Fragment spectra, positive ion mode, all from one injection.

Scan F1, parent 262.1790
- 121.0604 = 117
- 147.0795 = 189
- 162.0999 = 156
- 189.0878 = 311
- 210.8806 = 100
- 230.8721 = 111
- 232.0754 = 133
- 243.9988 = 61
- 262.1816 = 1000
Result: Unknown. RT = 10.5 min

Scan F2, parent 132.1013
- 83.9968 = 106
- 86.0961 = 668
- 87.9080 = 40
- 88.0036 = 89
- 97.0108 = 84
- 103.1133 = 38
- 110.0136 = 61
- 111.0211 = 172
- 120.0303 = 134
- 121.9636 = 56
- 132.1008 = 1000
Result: Ion C6H14NO2+, likely [M+H]+ of C6H13NO2; structure open. (p = 0.92). RT = 10.9 min.
Peak formulas, by exact mass: 86.0961 = C5H12N+ (CH2O2 lost); 132.1008 = C6H14NO2+ precursor
Ranked candidates for C6H13NO2 [M+H]+: Leucine, CC(C)CC(N)C(=O)O 8%; Isoleucine, CCC(C)C(N)C(=O)O 4%; something else 88%

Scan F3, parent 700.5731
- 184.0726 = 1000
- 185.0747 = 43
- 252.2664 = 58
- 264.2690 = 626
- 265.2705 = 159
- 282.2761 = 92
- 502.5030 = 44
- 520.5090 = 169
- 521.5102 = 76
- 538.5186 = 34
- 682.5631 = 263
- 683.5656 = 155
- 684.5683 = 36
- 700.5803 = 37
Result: Lipid: HexCer 18:1;O2/16:0 (C40H77NO8, [M+H]+). RT = 10.8 min.
Peak formulas, by exact mass: 252.2664 = C17H34N+; 282.2761 = C18H36NO+

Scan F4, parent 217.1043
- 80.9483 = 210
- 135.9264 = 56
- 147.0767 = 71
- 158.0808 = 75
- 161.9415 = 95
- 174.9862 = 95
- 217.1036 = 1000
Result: No annotation. RT = 10.9 min

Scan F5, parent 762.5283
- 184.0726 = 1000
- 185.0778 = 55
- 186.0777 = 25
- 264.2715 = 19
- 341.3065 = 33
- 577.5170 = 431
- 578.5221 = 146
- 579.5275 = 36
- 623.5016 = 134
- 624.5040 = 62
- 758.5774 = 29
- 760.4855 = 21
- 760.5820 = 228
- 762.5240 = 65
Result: phosphatidylserine; PS 34:1; C40H76NO10P; [M+H]+. RT = 10.8 min.
Peak formulas, by exact mass: 577.5170 = C37H69O4+ (C3H8NO6P lost); 762.5240 = C40H77NO10P+ precursor

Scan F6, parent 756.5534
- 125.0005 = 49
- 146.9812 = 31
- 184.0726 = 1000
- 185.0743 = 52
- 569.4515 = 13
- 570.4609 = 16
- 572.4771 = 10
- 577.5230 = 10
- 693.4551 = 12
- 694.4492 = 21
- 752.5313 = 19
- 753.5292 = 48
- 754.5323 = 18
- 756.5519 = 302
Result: Ion C42H79NO8P+, likely [M+H]+ of C42H78NO8P; structure open. (p = 0.97). RT = 11.2 min.
Peak formulas, by exact mass: 184.0726 = C5H15NO4P+; 756.5519 = C42H79NO8P+ precursor

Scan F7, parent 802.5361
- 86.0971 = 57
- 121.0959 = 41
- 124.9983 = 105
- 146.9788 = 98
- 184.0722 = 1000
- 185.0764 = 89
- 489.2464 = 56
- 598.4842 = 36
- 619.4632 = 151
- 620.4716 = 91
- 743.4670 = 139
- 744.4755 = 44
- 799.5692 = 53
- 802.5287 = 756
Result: The ion is C44H78NNaO8P+. Another ion of the same compound would help confirm this. (p = 0.96). RT = 10.6 min

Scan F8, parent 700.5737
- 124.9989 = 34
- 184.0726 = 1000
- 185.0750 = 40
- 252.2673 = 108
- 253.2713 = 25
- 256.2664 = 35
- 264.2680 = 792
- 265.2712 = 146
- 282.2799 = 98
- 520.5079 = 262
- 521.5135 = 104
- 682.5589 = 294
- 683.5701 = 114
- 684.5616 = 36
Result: Head-group and chain ions give hexosylceramide: HexCer 18:1;O2/16:0, C40H77NO8, [M+H]+. RT = 10.8 min.
Peak formulas, by exact mass: 252.2673 = C17H34N+; 264.2680 = C18H34N+; 520.5079 = C34H66NO2+ (C6H12O6 lost); 682.5589 = C40H76NO7+ (H2O lost)

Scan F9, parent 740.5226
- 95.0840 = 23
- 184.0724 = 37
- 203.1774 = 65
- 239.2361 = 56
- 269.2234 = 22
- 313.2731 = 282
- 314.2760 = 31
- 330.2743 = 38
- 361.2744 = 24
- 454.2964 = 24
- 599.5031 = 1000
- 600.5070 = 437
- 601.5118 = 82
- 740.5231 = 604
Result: Fragments are those of a phosphatidylethanolamine. Mass fits PE 36:4, C41H74NO8P, as [M+H]+. RT = 11.2 min.
Peak formulas, by exact mass: 203.1774 = C15H23+; 239.2361 = C16H31O+; 313.2731 = C19H37O3+; 599.5031 = C39H67O4+ (C2H8NO4P lost); 740.5231 = C41H75NO8P+ precursor

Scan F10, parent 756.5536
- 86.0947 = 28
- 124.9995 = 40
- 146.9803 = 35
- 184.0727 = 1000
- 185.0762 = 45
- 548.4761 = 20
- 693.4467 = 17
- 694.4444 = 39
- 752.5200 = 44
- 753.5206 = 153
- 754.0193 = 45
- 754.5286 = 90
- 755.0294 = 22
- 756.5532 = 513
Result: Ion C42H79NO8P+, likely [M+H]+ of C42H78NO8P; structure open. (p = 0.94). RT = 10.9 min.
Peak formulas, by exact mass: 184.0727 = C5H15NO4P+; 756.5532 = C42H79NO8P+ precursor

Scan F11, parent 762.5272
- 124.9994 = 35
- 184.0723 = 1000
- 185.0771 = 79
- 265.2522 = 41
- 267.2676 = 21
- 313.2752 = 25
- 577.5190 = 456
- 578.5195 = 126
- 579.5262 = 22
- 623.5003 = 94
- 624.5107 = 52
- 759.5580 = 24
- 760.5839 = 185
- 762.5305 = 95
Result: PS 34:1, C40H76NO10P, [M+H]+; phosphatidylserine by its class-specific fragments. RT = 10.8 min.
Peak formulas, by exact mass: 265.2522 = C18H33O+; 577.5190 = C37H69O4+ (C3H8NO6P lost); 762.5305 = C40H77NO10P+ precursor

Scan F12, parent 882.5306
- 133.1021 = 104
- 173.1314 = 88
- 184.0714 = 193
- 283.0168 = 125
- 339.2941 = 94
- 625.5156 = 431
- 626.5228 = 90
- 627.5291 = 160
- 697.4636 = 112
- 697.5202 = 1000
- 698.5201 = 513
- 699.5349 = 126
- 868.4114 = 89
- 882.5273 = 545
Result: PS 44:11, C50H76NO10P, [M+H]+; phosphatidylserine by its class-specific fragments. RT = 11.0 min.
Peak formulas, by exact mass: 173.1314 = C13H17+; 627.5291 = C41H71O4+; 882.5273 = C50H77NO10P+ precursor

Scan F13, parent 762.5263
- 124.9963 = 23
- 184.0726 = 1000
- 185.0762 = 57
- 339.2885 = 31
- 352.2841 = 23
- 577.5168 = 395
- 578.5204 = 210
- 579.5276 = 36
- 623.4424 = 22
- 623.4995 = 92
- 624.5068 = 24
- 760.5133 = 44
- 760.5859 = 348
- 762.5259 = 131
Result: Fragments are those of a phosphatidylserine. Mass fits PS 34:1, C40H76NO10P, as [M+H]+. RT = 10.7 min.
Peak formulas, by exact mass: 577.5168 = C37H69O4+ (C3H8NO6P lost); 578.5204 = C33H73NO4P+ (C7H4O6 lost); 762.5259 = C40H77NO10P+ precursor

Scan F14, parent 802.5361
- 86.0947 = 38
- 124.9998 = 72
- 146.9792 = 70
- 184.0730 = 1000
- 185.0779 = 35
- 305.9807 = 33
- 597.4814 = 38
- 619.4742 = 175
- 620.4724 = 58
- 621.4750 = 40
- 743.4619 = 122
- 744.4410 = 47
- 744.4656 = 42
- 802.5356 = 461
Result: The ion is C44H78NNaO8P+. Class: Glycerophospholipids. (p = 0.94). RT = 10.7 min.
Peak formulas, by exact mass: 743.4619 = C41H69NaO8P+ (C3H9N lost); 802.5356 = C44H78NNaO8P+ precursor

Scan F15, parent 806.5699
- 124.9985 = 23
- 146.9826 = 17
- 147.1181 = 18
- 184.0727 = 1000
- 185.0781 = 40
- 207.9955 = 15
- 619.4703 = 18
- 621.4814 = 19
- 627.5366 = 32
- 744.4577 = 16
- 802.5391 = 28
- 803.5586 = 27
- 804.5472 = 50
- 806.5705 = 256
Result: Lipid: PC 38:6 (C46H80NO8P, [M+H]+). RT = 10.8 min.
Peak formulas, by exact mass: 184.0727 = C5H15NO4P+; 806.5705 = C46H81NO8P+ precursor

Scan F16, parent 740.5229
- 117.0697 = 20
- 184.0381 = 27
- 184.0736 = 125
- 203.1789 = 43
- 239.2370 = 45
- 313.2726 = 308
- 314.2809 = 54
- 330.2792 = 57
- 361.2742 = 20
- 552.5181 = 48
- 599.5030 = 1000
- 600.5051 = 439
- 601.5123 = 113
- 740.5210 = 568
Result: The ion is C41H75NO8P+. (p = 1.00). RT = 11.2 min.
Peak formulas, by exact mass: 184.0736 = C12H10NO+; 203.1789 = C15H23+; 313.2726 = C19H37O3+; 314.2809 = C22H36N+; 330.2792 = C22H36NO+; 599.5030 = C39H67O4+ (C2H8NO4P lost); 601.5123 = C39H69O4+ (C2H6NO4P lost); 740.5210 = C41H75NO8P+ precursor

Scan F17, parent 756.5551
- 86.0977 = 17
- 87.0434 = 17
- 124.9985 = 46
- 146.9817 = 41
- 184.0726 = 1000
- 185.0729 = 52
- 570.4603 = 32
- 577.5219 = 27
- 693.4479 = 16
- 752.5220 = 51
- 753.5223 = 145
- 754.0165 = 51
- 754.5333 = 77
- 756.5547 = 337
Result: Ion C42H79NO8P+, likely [M+H]+ of C42H78NO8P; structure open. Class: Glycerophospholipids. (p = 0.94). RT = 10.8 min.
Peak formulas, by exact mass: 124.9985 = C2H6O4P+; 184.0726 = C5H15NO4P+; 756.5547 = C42H79NO8P+ precursor

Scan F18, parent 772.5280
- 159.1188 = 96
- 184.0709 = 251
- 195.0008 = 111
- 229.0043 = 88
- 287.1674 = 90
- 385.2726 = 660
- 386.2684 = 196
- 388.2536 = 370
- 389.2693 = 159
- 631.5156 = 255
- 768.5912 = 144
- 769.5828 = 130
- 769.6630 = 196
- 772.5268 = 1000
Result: The ion is C45H75NO7P+. (p = 0.97). RT = 10.7 min.
Peak formulas, by exact mass: 184.0709 = C5H15NO4P+; 385.2726 = C25H37O3+; 386.2684 = C24H36NO3+; 389.2693 = C27H35NO+•; 631.5156 = C40H72O3P+ (C5H3NO4 lost); 772.5268 = C45H75NO7P+ precursor

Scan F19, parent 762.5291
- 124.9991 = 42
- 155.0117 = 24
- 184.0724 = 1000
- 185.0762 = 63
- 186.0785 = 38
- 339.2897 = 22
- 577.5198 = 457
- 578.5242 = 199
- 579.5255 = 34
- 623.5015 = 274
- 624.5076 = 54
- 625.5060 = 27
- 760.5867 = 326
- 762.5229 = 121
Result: Level 3: PS 34:1 | C40H76NO10P | [M+H]+. RT = 10.9 min

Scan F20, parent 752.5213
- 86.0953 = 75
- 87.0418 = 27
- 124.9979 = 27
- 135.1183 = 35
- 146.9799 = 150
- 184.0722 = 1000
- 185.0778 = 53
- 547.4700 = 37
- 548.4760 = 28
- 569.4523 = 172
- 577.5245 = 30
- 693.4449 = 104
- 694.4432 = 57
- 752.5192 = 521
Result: [M+H]+ of PC 34:5, C42H74NO8P. (p = 0.91). RT = 10.8 min.
Peak formulas, by exact mass: 86.0953 = C5H12N+; 184.0722 = C5H15NO4P+; 693.4449 = C39H66O8P+ (C3H9N lost); 694.4432 = C38H65NO8P+ (C4H10 lost); 752.5192 = C42H75NO8P+ precursor

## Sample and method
Source: Mus musculus
Mass spectrometer: maXis
This injection: health: autism spectrum disorder model
Data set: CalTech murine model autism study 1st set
